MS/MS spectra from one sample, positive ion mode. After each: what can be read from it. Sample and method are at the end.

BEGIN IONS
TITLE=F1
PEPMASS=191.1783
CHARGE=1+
55.054 7 C4H7+
57.070 4 C4H9+
69.070 10 C5H9+
79.054 5 C6H7+
83.085 17 C6H11+
91.053 5 C7H7+
93.069 19 C7H9+ loss of C7H14
95.085 5 C7H11+ loss of C7H12
105.070 7 C8H9+ loss of C6H14
107.085 39 C8H11+ loss of C6H12
109.101 5 C8H13+ loss of C6H10
119.085 20 C9H11+ loss of C5H12
120.092 4
121.100 30 C9H13+ loss of C5H10
133.100 5 C10H13+ loss of C4H10
135.080 3
135.116 100 C10H15+ loss of C4H8
148.124 3
149.132 14 C11H17+ loss of C3H6
173.131 3
191.178 29 precursor
END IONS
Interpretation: Composition C14H23+; not identified further. Confidence 1.00. Retention time: 9.2 min.

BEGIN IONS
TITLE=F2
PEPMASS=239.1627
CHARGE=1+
67.054 3
69.070 4
79.054 10 C6H7+
81.069 18 C6H9+
83.085 2
89.059 2
91.054 3
93.069 6 C7H9+
95.085 6 C7H11+
97.064 5 C6H9O+
105.069 12 C8H9+
107.085 3
109.064 13 C7H9O+
109.101 2
111.080 3
119.085 7 C9H11+
121.100 2
123.080 3
125.059 10 C7H9O2+
133.100 9 C10H13+
137.095 2
143.069 2
147.116 3
151.111 3
161.131 100 C12H17+ loss of C2H6O3
171.116 6 C13H15+ loss of CH8O3
175.096 2
175.147 3
179.142 3
189.126 13 C13H17O+ loss of CH6O2
193.158 3
207.137 14 C13H19O2+ loss of CH4O
221.152 6 C14H21O2+ loss of H2O
239.160 6 precursor
END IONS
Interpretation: Composition C14H23O3+; not identified further. Confidence 1.00. Retention time: 9.2 min.

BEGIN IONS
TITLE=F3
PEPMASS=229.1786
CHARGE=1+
55.054 4 C4H7+
57.033 4
57.070 4 C4H9+
67.054 8 C5H7+
69.070 23 C5H9+
71.049 6 C4H7O+
73.064 3
79.054 3
81.069 38 C6H9+
83.085 29 C6H11+
85.064 5 C5H9O+
87.080 6 C5H11O+
91.054 2
93.069 7 C7H9+
95.085 85 C7H11+
97.064 5 C6H9O+
97.101 8 C7H13+
99.080 3
105.069 6 C8H9+
107.085 3
109.101 32 C8H13+
111.116 4 C8H15+
119.085 6 C9H11+
121.100 22 C9H13+
133.100 7 C10H13+ loss of C3H12O3
135.116 4 C10H15+ loss of C3H10O3
137.132 2
151.147 55 C11H19+ loss of C2H6O3
161.132 26 C12H17+ loss of CH8O3
169.158 8 C11H21O+ loss of C2H4O2
176.151 3
179.142 6 C12H19O+ loss of CH6O2
197.152 7 C12H21O2+ loss of CH4O
201.127 3
215.163 100 C12H23O3+ loss of CH2
END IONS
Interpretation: C13H25O3+; most likely C13H24O3 as [M+H]+. No structure assigned. Class: Fatty Acyls. Confidence 0.99. Retention time: 9.2 min.

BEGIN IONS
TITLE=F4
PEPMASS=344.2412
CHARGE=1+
57.070 4
81.070 6 C6H9+
83.085 6 C6H11+
93.069 6 C7H9+
95.085 7 C7H11+
97.064 4
99.043 100 C5H7O2+
100.112 9
107.085 5 C8H11+
109.101 4
111.043 6 C6H7O2+
111.080 12 C7H11O+
119.085 4
121.100 9 C9H13+
123.080 3
125.095 6 C8H13O+
131.085 3
133.100 6 C10H13+
135.116 6 C10H15+
139.111 8 C9H15O+
147.116 4 C11H15+
149.095 4 C10H13O+
160.132 7 C8H18NO2+
193.121 3
213.162 6 C16H21+
217.142 9 C11H21O4+
231.173 4
241.158 6 C17H21O+
249.183 24 C16H25O2+ loss of C2H9NO3
259.168 11 C17H23O2+ loss of CH11NO3
267.194 5 C16H27O3+ loss of C2H7NO2
277.178 71 C17H25O3+ loss of CH9NO2
285.203 5
291.195 4
295.189 51 C17H27O4+ loss of CH7NO
309.204 3
END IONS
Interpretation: Composition C18H34NO5+; not identified further. Confidence 1.00. Retention time: 9.2 min.

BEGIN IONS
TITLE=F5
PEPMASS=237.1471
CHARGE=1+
55.018 7 C3H3O+
55.054 5 C4H7+
67.054 9 C5H7+
69.070 4 C5H9+
71.049 6 C4H7O+
79.054 12 C6H7+
81.069 13 C6H9+
83.049 25 C5H7O+
83.085 4 C6H11+
91.054 4
93.069 15 C7H9+
95.085 25 C7H11+
97.064 26 C6H9O+
97.101 5 C7H13+
107.085 21 C8H11+
109.101 6 C8H13+
111.080 5 C7H11O+
113.059 15 C6H9O2+
121.101 9 C9H13+
125.059 26 C7H9O2+
131.085 5 C10H11+
135.080 6 C9H11O+
137.059 3
139.075 4 C8H11O2+ loss of C6H10O
149.132 22 C11H17+ loss of C3H4O3
159.116 4 C12H15+ loss of C2H6O3
167.142 100 C11H19O+ loss of C3H2O2
173.132 6 C13H17+ loss of CH2O2 + H2O
177.126 5 C12H17O+ loss of C2H4O2
181.158 7 C12H21O+ loss of C2O2
183.116 4 C14H15+ loss of 3 H2O
191.142 6 C13H19O+ loss of CH2O2
201.126 10 C14H17O+ loss of 2 H2O
209.152 7 C13H21O2+ loss of CO
219.137 7 C14H19O2+ loss of H2O
237.147 22 precursor
END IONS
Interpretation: Composition C14H21O3+; not identified further. Possibly formed in the source. Confidence 1.00. Retention time: 9.2 min.

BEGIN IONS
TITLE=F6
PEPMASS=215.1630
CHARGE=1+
55.054 5 C4H7+
57.070 3 C4H9+
67.054 11 C5H7+
69.070 32 C5H9+
71.049 10 C4H7O+
73.064 4 C4H9O+
79.054 6 C6H7+
81.069 50 C6H9+
83.085 38 C6H11+
85.064 8 C5H9O+
87.080 7 C5H11O+
91.054 3 C7H7+
93.069 9 C7H9+
95.049 3
95.085 100 C7H11+
97.064 8 C6H9O+
97.101 9 C7H13+
99.080 3 C6H11O+
105.069 8 C8H9+
109.101 34 C8H13+
111.116 7 C8H15+
119.085 8 C9H11+ loss of C3H12O3
121.101 30 C9H13+ loss of C3H10O3
133.100 9 C10H13+ loss of C2H10O3
135.116 5 C10H15+ loss of C2H8O3
137.132 4 C10H17+ loss of C2H6O3
151.147 42 C11H19+ loss of CH2O2 + H2O
161.132 28 C12H17+ loss of 3 H2O
169.158 9 C11H21O+ loss of CH2O2
173.095 5
173.132 3
179.142 3
187.110 5
187.147 4
197.153 4
215.163 70 precursor
END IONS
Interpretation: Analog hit: Dodecanedioic acid | O=C(O)CCCCCCCCCCC(=O)O | [M+H-H2O]+ | delta +2.0157 | +H2. (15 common, 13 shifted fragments) Ion formula C12H23O3+. Reads as two more hydrogens (a reduced form). Treat the relationship as a lead only. May be an in-source fragment of F3. Retention time: 9.2 min.

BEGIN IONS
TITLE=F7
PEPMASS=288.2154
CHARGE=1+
57.070 4
70.065 8
71.085 3
85.101 2
88.075 53
95.085 2
106.086 100
175.147 6 C13H19+
193.158 9 C13H21O+ loss of C2H9NO3
203.142 4
221.152 26 C14H21O2+ loss of CH9NO2
225.183 3
227.199 19 C14H27O2+ loss of CH3NO2
239.163 3
253.178 15 C15H25O3+ loss of H2O + NH3
257.173 5 C14H25O4+ loss of CH5N
270.241 3
270.276 2
271.189 4
END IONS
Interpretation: Composition C15H30NO4+; not identified further. Confidence 1.00. Retention time: 9.2 min.

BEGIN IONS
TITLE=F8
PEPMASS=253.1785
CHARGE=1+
67.054 6 C5H7+
69.070 6 C5H9+
79.054 5 C6H7+
81.069 15 C6H9+
83.085 5 C6H11+
93.069 7 C7H9+
95.085 21 C7H11+
97.064 7 C6H9O+
105.069 6 C8H9+
107.085 8 C8H11+
109.064 4 C7H9O+
109.101 8 C8H13+
119.085 25 C9H11+
121.100 5 C9H13+
123.080 7 C8H11O+
125.059 7
125.095 6 C8H13O+
133.100 14 C10H13+
135.116 7 C10H15+
137.096 10 C9H13O+
141.090 5
147.116 12 C11H15+
159.116 6 C12H15+ loss of C3H10O3
161.131 4 C12H17+ loss of C3H8O3
165.090 5 C10H13O2+ loss of C5H12O
175.113 4
175.147 76 C13H19+ loss of C2H6O3
179.105 6 C11H15O2+ loss of C4H10O
179.142 5 C12H19O+ loss of C3H6O2
185.131 21
193.158 24 C13H21O+ loss of C2H4O2
203.142 45 C14H19O+ loss of CH6O2
221.152 100 C14H21O2+ loss of CH4O
225.184 5
235.168 6 C15H23O2+ loss of H2O
253.178 23 precursor
END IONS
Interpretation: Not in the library, but it fragments like Methyl jasmonate (CCC=CCC1C(=O)CCC1CC(=O)OC) offset by +28.0313 = +C2H4. (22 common, 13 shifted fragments) Formula C15H24O3, [M+H]+. The formula is firmer than the structure. Retention time: 9.1 min.

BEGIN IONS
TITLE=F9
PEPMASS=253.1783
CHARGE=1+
57.033 11 C3H5O+
57.070 9 C4H9+
69.070 14 C5H9+
71.049 18 C4H7O+
81.069 16 C6H9+
83.085 13 C6H11+
85.064 9 C5H9O+
93.069 12 C7H9+
95.049 8 C6H7O+
95.085 19 C7H11+
107.085 16 C8H11+
109.064 22 C7H9O+
109.101 13 C8H13+
111.080 10 C7H11O+
119.085 13 C9H11+
121.100 16 C9H13+
123.080 16 C8H11O+
125.095 10 C8H13O+
127.075 9 C7H11O2+
133.100 10 C10H13+
135.116 24 C10H15+
137.096 9 C9H13O+
141.090 35 C8H13O2+
153.127 15 C10H17O+
161.131 8 C12H17+ loss of C3H8O3
175.147 15 C13H19+ loss of C2H6O3
179.142 13 C12H19O+ loss of C3H6O2
191.178 10 C14H23+ loss of CH2O3
193.158 16 C13H21O+ loss of C2H4O2
197.153 14 C12H21O2+ loss of C3H4O
203.142 8 C14H19O+ loss of CH6O2
209.189 18 C14H25O+ loss of CO2
221.152 33 C14H21O2+ loss of CH4O
225.184 18 C14H25O2+ loss of CO
235.168 59 C15H23O2+ loss of H2O
253.178 100 precursor
END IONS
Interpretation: Composition C15H25O3+; not identified further. Confidence 0.99. Retention time: 9.2 min.

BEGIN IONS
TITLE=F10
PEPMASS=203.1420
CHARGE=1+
55.054 1
57.070 1
59.049 1
69.070 1
79.054 4 C6H7+
81.069 20 C6H9+
83.049 13 C5H7O+
91.054 1
93.069 1 C7H9+
95.085 1 C7H11+
105.069 1 C8H9+ loss of C6H10O
107.085 1 C8H11+ loss of C6H8O
109.101 1 C8H13+ loss of C6H6O
119.085 2 C9H11+ loss of C5H8O
121.100 9 C9H13+ loss of C5H6O
133.100 3 C10H13+ loss of C4H6O
135.080 2 C9H11O+ loss of C5H8
135.116 1
143.085 1 C11H11+ loss of C3H8O
145.100 2 C11H13+ loss of C3H6O
147.080 7 C10H11O+ loss of C4H8
147.116 2 C11H15+ loss of C3H4O
157.100 2 C12H13+ loss of C2H6O
159.116 1 C12H15+ loss of C2H4O
161.095 13 C11H13O+ loss of C3H6
161.131 1 C12H17+ loss of C2H2O
170.108 2 C13H14+•
174.103 1
175.111 2 C12H15O+ loss of C2H4
175.147 2 C13H19+ loss of CO
185.131 5 C14H17+ loss of H2O
188.119 2
203.142 100 precursor
END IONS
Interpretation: Composition C14H19O+; not identified further. Confidence 1.00. Retention time: 9.2 min.

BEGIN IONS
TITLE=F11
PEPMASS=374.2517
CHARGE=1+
57.070 8 C4H9+
81.069 11 C6H9+
93.069 7 C7H9+
95.085 11 C7H11+
107.085 17 C8H11+
109.101 11 C8H13+
111.044 7 C6H7O2+
119.085 24 C9H11+
121.100 10 C9H13+
123.080 16 C8H11O+
125.059 7 C7H9O2+
133.100 14 C10H13+
135.080 7 C9H11O+
135.116 7 C10H15+
137.095 8 C9H13O+
149.095 12 C10H13O+
151.111 13 C10H15O+
161.095 7 C11H13O+
167.106 10 C10H15O2+
179.106 8 C11H15O2+
195.101 21 C11H15O3+
213.110 18 C11H17O4+
223.095 11
227.126 9 C12H19O4+
229.158 11 C16H21O+
241.106 9
247.168 27 C16H23O2+
255.121 10
257.152 10 C17H21O2+
265.178 19 C16H25O3+
275.163 100 C17H23O3+ loss of C2H13NO3
279.194 13 C17H27O3+ loss of C2H9NO3
293.173 51 C17H25O4+ loss of C2H11NO2
307.189 70 C18H27O4+ loss of CH9NO2
325.199 19 C18H29O5+ loss of CH7NO
339.215 19 C19H31O5+ loss of H2O + NH3
END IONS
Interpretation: C19H36NO6+; most likely C19H32O6 as [M+NH4]+. No structure assigned. Confidence 0.99. Retention time: 9.2 min.

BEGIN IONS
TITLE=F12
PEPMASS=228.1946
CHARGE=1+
55.054 12 C4H7+
57.034 6 C3H5O+
57.070 9 C4H9+
67.054 26 C5H7+
69.070 21 C5H9+
71.049 6 C4H7O+
71.085 7 C5H11+
81.069 41 C6H9+
83.085 44 C6H11+
85.064 9 C5H9O+
85.101 4
93.069 11 C7H9+
95.085 100 C7H11+
97.064 10 C6H9O+
97.101 29 C7H13+
99.080 4
105.069 5 C8H9+
107.085 11 C8H11+
109.101 64 C8H13+
111.080 11 C7H11O+
111.116 5 C8H15+
119.085 14 C9H11+
121.101 8 C9H13+
123.080 6 C8H11O+
123.116 10 C9H15+
133.100 18 C10H13+ loss of C3H13NO2
135.116 6 C10H15+ loss of C3H11NO2
137.095 10
147.116 9 C11H15+ loss of C2H11NO2
149.132 6 C11H17+ loss of C2H9NO2
151.111 4
151.147 25 C11H19+ loss of C2H7NO2
175.147 58 C13H19+ loss of 2 H2O + NH3
193.158 30 C13H21O+ loss of H2O + NH3
211.168 10 C13H23O2+ loss of NH3
228.195 14 precursor
END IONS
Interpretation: Composition C13H26NO2+; not identified further. Class: Fatty Acyls. Confidence 1.00. Retention time: 9.2 min.

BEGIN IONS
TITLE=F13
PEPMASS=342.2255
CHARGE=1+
57.070 58 C4H9+
79.054 12 C6H7+
81.069 7 C6H9+
89.059 100
90.062 24
95.085 10 C7H11+
107.048 9 C7H7O+
107.085 9 C8H11+
109.101 10 C8H13+
121.101 10 C9H13+
133.085 55
134.089 22
135.043 10 C8H7O2+
135.116 12 C10H15+
136.120 11
139.075 13 C8H11O2+
149.095 12 C10H13O+
150.099 10
153.054 20 C8H9O3+
165.090 8 C10H13O2+
167.069 46 C9H11O3+
179.106 7 C11H15O2+
183.064 9 C9H11O4+
193.085 9
195.137 21 C12H19O2+
210.192 11
223.131 14 C13H19O3+
225.110 9 C12H17O4+
230.209 9 C13H28NO2+
237.111 14
239.126 12 C13H19O4+
269.137 64 C14H21O5+ loss of C4H11N
275.163 9 C17H23O3+ loss of CH9NO2
279.195 15 C17H27O3+ loss of CH5NO2
293.172 13 C17H25O4+ loss of CH7NO
325.199 88 C18H29O5+ loss of NH3
END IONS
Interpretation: Composition C18H32NO5+; not identified further. Confidence 0.98. Retention time: 9.2 min.

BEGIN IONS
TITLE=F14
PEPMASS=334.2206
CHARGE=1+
55.054 5 C4H7+
69.070 45 C5H9+
79.054 4
83.085 37 C6H11+
87.080 3
93.069 3
95.085 4
97.064 16 C6H9O+
109.101 2
111.080 72 C7H11O+
115.075 5 C6H11O2+
125.059 39 C7H9O2+
125.095 3
129.090 100 C7H13O2+
133.101 4 C10H13+
139.075 16 C8H11O2+
143.070 36 C7H11O3+
143.106 24 C8H15O2+
147.116 5 C11H15+
157.085 36 C8H13O3+
165.054 35 C9H9O3+
165.126 4 C11H17O+
166.057 28
171.101 4
175.096 78 C8H15O4+
179.105 6 C11H15O2+
189.111 72 C9H17O4+
193.121 12
211.131 4
225.147 8 C13H21O3+
235.168 4
253.142 4
285.171 5
299.199 3
303.179 8 C15H27O6+ loss of CH5N
317.197 4
END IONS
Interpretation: C16H32NO6+; most likely C16H28O6 as [M+NH4]+. No structure assigned. Confidence 0.96. Retention time: 9.2 min.

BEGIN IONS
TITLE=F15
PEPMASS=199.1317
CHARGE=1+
55.054 22 C4H7+
57.033 4 C3H5O+
57.070 3
67.054 16 C5H7+
69.033 3
69.070 90 C5H9+
71.049 3
71.914 5
73.064 5 C4H9O+
79.054 25 C6H7+
81.069 49 C6H9+
83.049 15 C5H7O+
83.085 4
86.060 2
93.069 59 C7H9+
95.085 29 C7H11+
97.064 28 C6H9O+
97.101 44 C7H13+
105.069 2
107.085 17 C8H11+ loss of C3H8O3
111.116 18 C8H15+ loss of C3H4O3
119.085 4
121.100 100 C9H13+ loss of C2H6O3
131.085 12 C10H11+ loss of CH8O3
139.111 57 C9H15O+ loss of C2H4O2
149.095 9 C10H13O+ loss of CH6O2
END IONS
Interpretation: Composition C11H19O3+; not identified further. Confidence 1.00. Retention time: 9.1 min.

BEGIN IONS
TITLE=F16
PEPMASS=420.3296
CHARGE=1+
55.054 3
57.070 6 C4H9+
59.049 4
67.054 2
69.070 7 C5H9+
79.054 2
81.069 3
83.085 13 C6H11+
89.059 41
93.069 10 C7H9+
95.085 27 C7H11+
97.064 7 C6H9O+
107.070 7 C4H11O3+
107.085 23 C8H11+
109.101 19 C8H13+
111.080 3
119.085 3
121.101 19 C9H13+
125.095 4 C8H13O+
133.085 20
135.116 73 C10H15+
149.132 8 C11H17+
151.096 4 C6H15O4+
153.127 16 C10H17O+
177.111 6
191.178 38 C14H23+
195.122 100 C8H19O5+
209.189 5 C14H25O+
END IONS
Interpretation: C22H46NO6+; most likely C22H42O6 as [M+NH4]+. No structure assigned. Confidence 0.91. Retention time: 9.2 min.

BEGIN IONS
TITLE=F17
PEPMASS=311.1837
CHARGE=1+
69.070 57 C5H9+
79.054 20 C6H7+
81.069 27 C6H9+
93.069 17 C7H9+
95.085 27 C7H11+
97.064 29 C6H9O+
101.059 20 C5H9O2+
105.069 16 C8H9+
107.085 22 C8H11+
109.101 21 C8H13+
111.080 100 C7H11O+
119.085 20 C9H11+
121.100 26 C9H13+
123.080 74 C8H11O+
125.059 61 C7H9O2+
129.054 20 C6H9O3+
129.090 20 C7H13O2+
133.100 16 C10H13+
143.070 64 C7H11O3+
157.085 18 C8H13O3+
157.100 15 C12H13+
159.116 30 C12H15+
173.131 27 C13H17+
175.096 33 C8H15O4+
183.116 24 C14H15+
187.111 19
201.126 77 C14H17O+
219.137 32 C14H19O2+ loss of C3H8O3
229.121 65 C15H17O2+ loss of C2H10O3
233.152 70 C15H21O2+ loss of C2H6O3
235.168 16 C15H23O2+ loss of C2H4O3
247.131 57 C15H19O3+ loss of C2H8O2
261.147 95 C16H21O3+ loss of CH6O2
275.199 15
279.158 28 C16H23O4+ loss of CH4O
293.212 16
END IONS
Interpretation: Composition C17H27O5+; not identified further. Confidence 1.00. Retention time: 9.1 min.

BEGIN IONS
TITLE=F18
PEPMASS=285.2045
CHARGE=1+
57.033 4 C3H5O+
67.054 4
69.070 4 C5H9+
71.049 4
79.054 3
81.069 8 C6H9+
83.085 4
93.069 8 C7H9+
95.049 17 C6H7O+
95.085 8 C7H11+
97.064 4 C6H9O+
99.044 4
105.069 3
107.085 6 C8H11+
109.064 4 C7H9O+
109.101 5 C8H13+
119.085 5 C9H11+
121.101 5 C9H13+
123.080 3
133.100 7 C10H13+
135.116 6 C10H15+
137.095 3
147.116 4
159.116 4
175.147 7 C13H19+
189.163 9 C14H21+ loss of C2H8O4
193.158 7 C13H21O+ loss of C3H8O3
199.147 3
207.173 4 C14H23O+ loss of C2H6O3
217.157 6 C15H21O+ loss of CH8O3
221.152 5 C14H21O2+ loss of C2H8O2
225.183 11 C14H25O2+ loss of C2H4O2
229.121 6
235.168 79 C15H23O2+ loss of CH6O2
253.178 100 C15H25O3+ loss of CH4O
267.194 9 C16H27O3+ loss of H2O
END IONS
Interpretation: C16H29O4+; most likely C16H28O4 as [M+H]+. No structure assigned. Confidence 0.95. Retention time: 9.2 min.

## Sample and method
Source given for the study: environmental samples
Sample metadata: material: algae extract 15% in marine DOM; method: laboratory 30; extract: PPL solid-phase extraction
Dataset: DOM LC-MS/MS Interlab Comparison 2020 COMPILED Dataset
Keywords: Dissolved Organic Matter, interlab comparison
